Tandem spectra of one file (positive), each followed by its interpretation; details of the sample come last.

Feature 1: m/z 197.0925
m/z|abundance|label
82.065|6|C5H8N+
85.040|11|C3H5N2O+
89.042|23|
99.092|25|C5H11N2+ (C4H2O3 lost)
113.034|7|C4H5N2O2+ (C5H8O lost)
127.087|100|C6H11N2O+ (C3H2O2 lost)
149.071|11|C8H9N2O+ (CH4O2 lost)
151.076|3|
155.082|13|C7H11N2O2+ (C2H2O lost)
165.103|4|
179.081|7|C9H11N2O2+ (H2O lost)
197.092|38|C9H13N2O3+ (precursor)
Result: Ion formula C9H13N2O3+; adduct and structure open. Observed at 167 s.

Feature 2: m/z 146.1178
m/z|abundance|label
86.068|4|
86.097|100|C5H12N+ (C2H4O2 lost)
87.081|18|C5H11O+ (C2H5NO lost)
100.076|4|
104.107|60|C5H14NO+ (C2H2O lost)
114.063|4|
128.107|52|C7H14NO+ (H2O lost)
146.118|20|C7H16NO2+ (precursor)
Result: Ion formula C7H16NO2+; adduct and structure open. Observed at 163 s.

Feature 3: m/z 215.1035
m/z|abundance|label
82.065|4|
85.040|6|C3H5N2O+
86.097|4|
99.092|16|C5H11N2+
113.035|3|
116.071|7|C5H10NO2+ (C4H5NO2 lost)
125.071|22|C6H9N2O+ (C3H6O3 lost)
127.087|90|C6H11N2O+ (C3H4O3 lost)
141.102|8|C7H13N2O+ (C2H2O3 lost)
155.082|21|C7H11N2O2+ (C2H4O2 lost)
169.061|64|C7H9N2O3+ (C2H6O lost)
169.134|13|
197.092|100|C9H13N2O3+ (H2O lost)
197.129|7|
Result: C9H15N2O4+; most likely C9H14N2O4 as [M+H]+. No structure assigned. Observed at 167 s.
Candidates for C9H14N2O4 [M+H]+, with the chance of each: Cairomycin A, CC(C)C1NC(=O)C(CC(=O)O)NC1=O, p=0.16; not listed, p=0.84

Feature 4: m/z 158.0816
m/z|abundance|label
88.040|4|C3H6NO2+ (C4H6O lost)
88.076|5|C4H10NO+ (C3H2O2 lost)
97.008|4|
98.060|12|C5H8NO+ (C2H4O2 lost)
98.097|7|
106.992|5|
111.969|10|
112.076|100|C6H10NO+ (CH2O2 lost)
116.071|12|C5H10NO2+ (C2H2O lost)
125.003|8|
129.979|4|
140.071|16|C7H10NO2+ (H2O lost)
158.082|44|C7H12NO3+ (precursor)
Result: C7H12NO3+; most likely C7H11NO3 as [M+H]+. No structure assigned. Observed at 152 s.
Candidates for C7H11NO3 [M+H]+, with the chance of each: N-acetylproline, CC(=O)N1CCCC1C(=O)O, p=0.17; not listed, p=0.83

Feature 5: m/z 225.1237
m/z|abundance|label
97.076|18|C5H9N2+
104.993|1|
111.044|1|C6H7O2+
112.087|2|
114.092|1|C6H12NO+
124.100|1|
125.071|1|
137.071|1|C7H9N2O+ (C4H8O2 lost)
138.115|2|
147.092|2|C9H11N2+ (C2H6O3 lost)
149.107|2|C9H13N2+ (C2H4O3 lost)
155.082|4|C7H11N2O2+ (C4H6O lost)
165.102|2|C9H13N2O+ (C2H4O2 lost)
179.118|3|C10H15N2O+ (CH2O2 lost)
181.096|1|
193.097|17|C10H13N2O2+ (CH4O lost)
207.114|5|C11H15N2O2+ (H2O lost)
225.124|100|C11H17N2O3+ (precursor)
Result: C11H17N2O3+; most likely C11H16N2O3 as [M+H]+. No structure assigned. Observed at 162 s.

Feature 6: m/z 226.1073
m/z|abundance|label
124.040|42|C6H6NO2+
138.055|10|C7H8NO2+ (C4H8O2 lost)
139.076|3|
152.071|14|C8H10NO2+ (C3H6O2 lost)
162.092|29|C10H12NO+ (CH2O2 + H2O lost)
166.085|6|
194.081|100|C10H12NO3+ (CH4O lost)
208.097|20|C11H14NO3+ (H2O lost)
208.117|8|
226.107|67|C11H16NO4+ (precursor)
Result: Ion formula C11H16NO4+; adduct and structure open. Observed at 146 s.

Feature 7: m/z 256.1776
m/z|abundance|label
98.060|4|C5H8NO+
127.087|4|C6H11N2O+
152.107|3|
169.134|19|C9H17N2O+ (C2H5N3O lost)
196.145|3|
197.129|82|C10H17N2O2+ (CH5N3 lost)
211.142|3|
239.151|13|C11H19N4O2+ (NH3 lost)
256.177|100|C11H22N5O2+ (precursor)
Result: C11H22N5O2+; most likely C11H21N5O2 as [M+H]+. No structure assigned. Class: Carboxylic acids and derivatives. Observed at 159 s.
Candidates for C11H21N5O2 [M+H]+, with the chance of each: CC(C)C1NC(=O)C(CCCNC(=N)N)NC1=O (in silico), p=0.15; CC1CC(C(N)=O)NC(=O)C1CCCN=C(N)N, p=0.03; CC1CC(NC(=O)CCCCN=C(N)N)C(=O)N1, p=0.03; not listed, p=0.79

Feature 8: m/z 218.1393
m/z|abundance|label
98.060|3|
100.076|8|C5H10NO+
112.112|6|C7H14N+
114.055|4|C5H8NO2+
114.091|6|C6H12NO+
122.060|6|C7H8NO+ (C3H12O3 lost)
126.056|7|
126.092|44|C7H12NO+ (C3H8O3 lost)
128.071|4|C6H10NO2+ (C4H10O2 lost)
128.107|21|C7H14NO+ (C3H6O3 lost)
144.102|4|
154.087|6|C8H12NO2+ (C2H8O2 lost)
168.066|4|
172.098|9|C8H14NO3+ (C2H6O lost)
172.133|100|C9H18NO2+ (CH2O2 lost)
173.129|3|
218.139|36|C10H20NO4+ (precursor)
Result: Ion formula C10H20NO4+; adduct and structure open. Class: Carboxylic acids and derivatives. Observed at 150 s.

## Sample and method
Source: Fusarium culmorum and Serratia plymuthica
Mass spectrometer: Q-Exactive
Preparation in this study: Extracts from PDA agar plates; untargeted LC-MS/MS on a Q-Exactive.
Treatment: co-culture interaction zone
Medium: PDA agar
Study: Fusarium - Serratia Interaction
Keywords: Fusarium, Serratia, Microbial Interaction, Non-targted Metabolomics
